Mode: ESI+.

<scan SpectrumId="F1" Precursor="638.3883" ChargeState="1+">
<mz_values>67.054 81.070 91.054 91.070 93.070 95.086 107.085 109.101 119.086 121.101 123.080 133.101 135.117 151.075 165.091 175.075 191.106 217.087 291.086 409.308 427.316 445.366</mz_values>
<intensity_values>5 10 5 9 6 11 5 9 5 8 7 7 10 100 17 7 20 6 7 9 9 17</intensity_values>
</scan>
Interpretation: C34H56NO10+; most likely C34H52O10 as [M+NH4]+. No structure assigned. Class: Prenol lipids. Elutes at 6.8 min.
Assigned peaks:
- 67.054: C5H7+
- 81.070: C6H9+
- 91.054: C7H7+
- 93.070: C7H9+
- 95.086: C7H11+
- 107.085: C8H11+
- 109.101: C8H13+
- 119.086: C9H11+
- 121.101: C9H13+
- 123.080: C8H11O+
- 133.101: C10H13+
- 135.117: C10H15+
- 151.075: C9H11O2+
- 165.091: C10H13O2+
- 175.075: C11H11O2+
- 191.106: C12H15O2+
- 291.086: C15H15O6+
- 445.366: C29H49O3+

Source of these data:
Source: Mus musculus
MS platform: Q Exactive
This injection: material: cecum; extract: 70% methanol
Study: BAAT knockout mouse metabolome
Tags: Mouse, bile acid, BAAT
